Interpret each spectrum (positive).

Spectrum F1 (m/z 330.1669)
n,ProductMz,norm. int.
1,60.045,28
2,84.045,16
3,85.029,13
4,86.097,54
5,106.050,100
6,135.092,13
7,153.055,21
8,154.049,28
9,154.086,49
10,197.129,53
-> Ion formula C14H24N3O6+; adduct and structure open. Confidence 0.97. Eluted at 1.3 min.
Peak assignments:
- 60.045 C2H6NO+
- 84.045 C4H6NO+
- 85.029 C4H5O2+
- 86.097 C5H12N+
- 106.050 C3H8NO3+
- 135.092 C8H11N2+
- 153.055 C8H9O3+
- 154.049 C7H8NO3+
- 154.086 C8H12NO2+
- 197.129 C10H17N2O2+

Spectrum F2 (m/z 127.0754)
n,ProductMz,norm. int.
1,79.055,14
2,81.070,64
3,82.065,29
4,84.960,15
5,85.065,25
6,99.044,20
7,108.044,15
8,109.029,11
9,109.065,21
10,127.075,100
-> Ion formula C7H11O2+; adduct and structure open. Confidence 1.00. Eluted at 1.3 min.
Peak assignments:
- 79.055 C6H7+
- 81.070 C6H9+
- 85.065 C5H9O+
- 99.044 C5H7O2+
- 109.065 C7H9O+
- 127.075 C7H11O2+ precursor

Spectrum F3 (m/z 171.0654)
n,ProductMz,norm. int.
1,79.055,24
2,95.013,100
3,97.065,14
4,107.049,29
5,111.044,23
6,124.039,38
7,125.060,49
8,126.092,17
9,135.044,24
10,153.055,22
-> Likely formula C8H10O4 ([M+H]+, ion C8H11O4+). Confidence 0.93. Eluted at 1.2 min.
Peak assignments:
- 79.055 C6H7+
- 95.013 C5H3O2+
- 97.065 C6H9O+
- 107.049 C7H7O+
- 111.044 C6H7O2+
- 125.060 C7H9O2+
- 135.044 C8H7O2+
- 153.055 C8H9O3+

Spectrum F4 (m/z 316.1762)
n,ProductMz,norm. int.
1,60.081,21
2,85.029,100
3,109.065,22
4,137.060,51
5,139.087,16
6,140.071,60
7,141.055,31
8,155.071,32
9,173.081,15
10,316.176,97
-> Level 3: CAR 8:2;O2 | C15H25NO6 | [M+H]+. Eluted at 1.2 min.
Peak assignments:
- 60.081 C3H10N+
- 85.029 C4H5O2+
- 109.065 C7H9O+
- 137.060 C8H9O2+
- 140.071 C7H10NO2+
- 141.055 C7H9O3+
- 155.071 C8H11O3+
- 173.081 C8H13O4+
- 316.176 C15H26NO6+ precursor

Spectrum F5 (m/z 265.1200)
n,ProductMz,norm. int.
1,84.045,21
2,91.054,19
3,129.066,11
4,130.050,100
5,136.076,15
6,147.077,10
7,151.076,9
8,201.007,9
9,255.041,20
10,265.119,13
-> [M+H]+ of C13H16N2O4. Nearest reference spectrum Phenylacetylglutamine, NC(=O)CCC(NC(=O)Cc1ccccc1)C(=O)O; the fit is partial, so an isomer is as likely. Compound class: Carboxylic acids and derivatives. Eluted at 1.0 min.
Peak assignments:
- 84.045 C4H6NO+
- 91.054 C7H7+
- 129.066 C5H9N2O2+
- 130.050 C5H8NO3+
- 136.076 C8H10NO+
- 147.077 C5H11N2O3+
- 265.119 C13H17N2O4+ precursor

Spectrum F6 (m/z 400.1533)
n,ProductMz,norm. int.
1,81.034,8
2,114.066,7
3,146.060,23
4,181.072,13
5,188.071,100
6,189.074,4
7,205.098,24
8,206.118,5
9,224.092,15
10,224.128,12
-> No annotation. Eluted at 1.1 min.

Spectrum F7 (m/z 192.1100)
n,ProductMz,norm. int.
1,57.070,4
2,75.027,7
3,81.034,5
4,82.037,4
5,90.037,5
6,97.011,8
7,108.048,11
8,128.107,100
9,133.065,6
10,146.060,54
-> Unknown. Eluted at 1.2 min.

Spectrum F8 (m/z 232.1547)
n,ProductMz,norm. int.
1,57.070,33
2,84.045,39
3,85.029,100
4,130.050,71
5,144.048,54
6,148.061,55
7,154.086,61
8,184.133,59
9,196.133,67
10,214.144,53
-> Lipid: CAR 4:0 (C11H21NO4, [M+H]+). Branching and the place of the chain on the backbone are not determined. Eluted at 1.2 min.
Peak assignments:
- 57.070 C4H9+
- 84.045 C4H6NO+
- 85.029 C4H5O2+
- 130.050 C5H8NO3+
- 148.061 C5H10NO4+
- 154.086 C8H12NO2+
- 184.133 C10H18NO2+
- 196.133 C11H18NO2+
- 214.144 C11H20NO3+

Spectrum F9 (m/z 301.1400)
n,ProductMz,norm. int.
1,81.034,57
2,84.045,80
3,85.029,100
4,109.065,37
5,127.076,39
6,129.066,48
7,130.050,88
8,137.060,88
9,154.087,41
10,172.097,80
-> Likely formula C13H20N2O6 ([M+H]+, ion C13H21N2O6+). Likely class: Carboxylic acids and derivatives. Confidence 0.92. Eluted at 1.2 min.
Peak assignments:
- 81.034 C5H5O+
- 84.045 C4H6NO+
- 85.029 C4H5O2+
- 109.065 C7H9O+
- 127.076 C7H11O2+
- 129.066 C5H9N2O2+
- 130.050 C5H8NO3+
- 137.060 C8H9O2+
- 154.087 C8H12NO2+
- 172.097 C8H14NO3+

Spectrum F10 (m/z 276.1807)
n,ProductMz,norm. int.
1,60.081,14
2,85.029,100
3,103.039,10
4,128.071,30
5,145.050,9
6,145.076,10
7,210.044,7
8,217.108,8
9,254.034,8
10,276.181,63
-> Lipid: CAR 6:0;O (C13H25NO5, [M+H]+). Eluted at 1.2 min.
Peak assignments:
- 60.081 C3H10N+
- 85.029 C4H5O2+
- 103.039 C4H7O3+
- 128.071 C6H10NO2+
- 145.050 C6H9O4+
- 217.108 C10H17O5+
- 276.181 C13H26NO5+ precursor

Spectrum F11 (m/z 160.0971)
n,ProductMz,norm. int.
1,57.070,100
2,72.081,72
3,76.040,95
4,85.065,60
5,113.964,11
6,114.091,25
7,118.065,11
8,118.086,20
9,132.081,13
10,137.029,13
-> Likely formula C7H13NO3 ([M+H]+, ion C7H14NO3+). Confidence 0.98. Eluted at 1.1 min.
Structure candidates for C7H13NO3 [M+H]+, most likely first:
- Gly-C5:0, CCCCC(=O)NCC(=O)O: 17%
- Isovalerylglycine, CC(C)CC(=O)NCC(=O)O: 8%
- other: 75%
Peak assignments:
- 57.070 C4H9+
- 72.081 C4H10N+
- 76.040 C2H6NO2+
- 85.065 C5H9O+
- 114.091 C6H12NO+
- 118.086 C5H12NO2+

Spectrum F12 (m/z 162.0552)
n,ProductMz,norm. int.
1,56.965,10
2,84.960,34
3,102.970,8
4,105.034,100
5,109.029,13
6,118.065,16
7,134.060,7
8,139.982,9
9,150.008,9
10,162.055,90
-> Ion formula C9H8NO2+; adduct and structure open. Possibly formed in the source. Confidence 0.93. Eluted at 1.2 min.
Peak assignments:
- 105.034 C7H5O+
- 109.029 C6H5O2+
- 118.065 C8H8N+
- 134.060 C8H8NO+
- 162.055 C9H8NO2+ precursor

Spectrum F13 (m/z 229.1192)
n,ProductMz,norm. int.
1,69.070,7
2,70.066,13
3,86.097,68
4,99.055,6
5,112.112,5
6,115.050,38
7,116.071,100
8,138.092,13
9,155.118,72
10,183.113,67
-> Likely formula C10H16N2O4 ([M+H]+, ion C10H17N2O4+). Likely class: Carboxylic acids and derivatives. Confidence 0.96. Eluted at 1.1 min.
Peak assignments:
- 69.070 C5H9+
- 70.066 C4H8N+
- 86.097 C5H12N+
- 99.055 C4H7N2O+
- 112.112 C7H14N+
- 115.050 C4H7N2O2+
- 116.071 C5H10NO2+
- 138.092 C8H12NO+
- 155.118 C8H15N2O+
- 183.113 C9H15N2O2+

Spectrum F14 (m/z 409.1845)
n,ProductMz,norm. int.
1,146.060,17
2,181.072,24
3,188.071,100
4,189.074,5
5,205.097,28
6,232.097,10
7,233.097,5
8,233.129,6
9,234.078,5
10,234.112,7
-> Ion formula probably C22H25N4O4+. Another ion of the same compound would help confirm this. Confidence 0.50. Eluted at 1.1 min.
Peak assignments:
- 146.060 C9H8NO+
- 181.072 C7H9N4O2+
- 188.071 C11H10NO2+
- 205.097 C11H13N2O2+
- 232.097 C13H14NO3+
- 233.097 C17H13O+
- 233.129 C13H17N2O2+
- 234.112 C13H16NO3+

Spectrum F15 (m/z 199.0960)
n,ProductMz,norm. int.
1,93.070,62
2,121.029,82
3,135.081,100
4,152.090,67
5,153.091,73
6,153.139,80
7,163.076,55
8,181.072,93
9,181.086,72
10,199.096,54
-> Ion formula C10H15O4+; adduct and structure open. Confidence 0.99. Eluted at 1.1 min.
Peak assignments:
- 93.070 C7H9+
- 121.029 C7H5O2+
- 135.081 C9H11O+
- 153.091 C9H13O2+
- 163.076 C10H11O2+
- 181.086 C10H13O3+
- 199.096 C10H15O4+ precursor

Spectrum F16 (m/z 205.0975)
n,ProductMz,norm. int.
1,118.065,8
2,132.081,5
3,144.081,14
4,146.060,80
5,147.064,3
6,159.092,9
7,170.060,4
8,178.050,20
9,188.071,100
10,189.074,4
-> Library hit: Tryptophan; C11H12N2O2; [M+H]+; NC(Cc1c[nH]c2ccccc12)C(=O)O. Could also be O=C(O)CNCc1c[nH]c2ccccc12. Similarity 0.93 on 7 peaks. Eluted at 1.2 min.
Peak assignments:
- 118.065 C8H8N+
- 132.081 C9H10N+
- 144.081 C10H10N+
- 146.060 C9H8NO+
- 159.092 C10H11N2+
- 170.060 C11H8NO+
- 188.071 C11H10NO2+

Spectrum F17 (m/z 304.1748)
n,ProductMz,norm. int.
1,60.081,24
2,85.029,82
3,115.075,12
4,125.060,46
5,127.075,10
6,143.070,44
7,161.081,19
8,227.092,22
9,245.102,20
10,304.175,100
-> Level 3: CAR 7:1;O2 | C14H25NO6 | [M+H]+. Eluted at 1.4 min.
Peak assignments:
- 60.081 C3H10N+
- 85.029 C4H5O2+
- 115.075 C6H11O2+
- 125.060 C7H9O2+
- 127.075 C7H11O2+
- 143.070 C7H11O3+
- 161.081 C7H13O4+
- 227.092 C11H15O5+
- 245.102 C11H17O6+
- 304.175 C14H26NO6+ precursor

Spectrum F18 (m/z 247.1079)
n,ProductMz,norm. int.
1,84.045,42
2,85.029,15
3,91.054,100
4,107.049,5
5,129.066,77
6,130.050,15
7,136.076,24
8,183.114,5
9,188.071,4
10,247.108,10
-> Formula C13H14N2O3, ion [M+H]+. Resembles Antineoplaston A10 (O=C1CCC(NC(=O)Cc2ccccc2)C(=O)N1) but not peak for peak; possibly an isomer. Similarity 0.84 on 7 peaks. Eluted at 1.3 min.
Peak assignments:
- 84.045 C4H6NO+
- 91.054 C7H7+
- 129.066 C5H9N2O2+
- 136.076 C8H10NO+
- 247.108 C13H15N2O3+ precursor

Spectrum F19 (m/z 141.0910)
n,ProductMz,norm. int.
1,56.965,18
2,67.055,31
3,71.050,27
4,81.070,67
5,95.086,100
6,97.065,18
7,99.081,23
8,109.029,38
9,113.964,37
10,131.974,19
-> Ion formula C8H13O2+; adduct and structure open. Confidence 1.00. Eluted at 1.3 min.
Peak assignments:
- 67.055 C5H7+
- 71.050 C4H7O+
- 81.070 C6H9+
- 95.086 C7H11+
- 97.065 C6H9O+
- 99.081 C6H11O+

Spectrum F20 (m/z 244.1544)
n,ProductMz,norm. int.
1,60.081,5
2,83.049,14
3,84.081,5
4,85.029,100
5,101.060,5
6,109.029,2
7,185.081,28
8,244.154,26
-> Ion formula C12H22NO4+; adduct and structure open. Likely class: Fatty Acyls. Confidence 1.00. Eluted at 1.3 min.
Peak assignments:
- 60.081 C3H10N+
- 83.049 C5H7O+
- 84.081 C5H10N+
- 85.029 C4H5O2+
- 101.060 C5H9O2+
- 185.081 C9H13O4+
- 244.154 C12H22NO4+ precursor

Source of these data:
Organism: Homo sapiens
Acquired on: Q Exactive
Study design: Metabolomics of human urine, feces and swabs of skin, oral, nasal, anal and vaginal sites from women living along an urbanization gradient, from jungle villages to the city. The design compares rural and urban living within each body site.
Sample: clinical group: healthy; method: C18 positive ESI, Q Exactive; extract: methanol; material: urine
Data set: Amerindians UrbanizationGradient
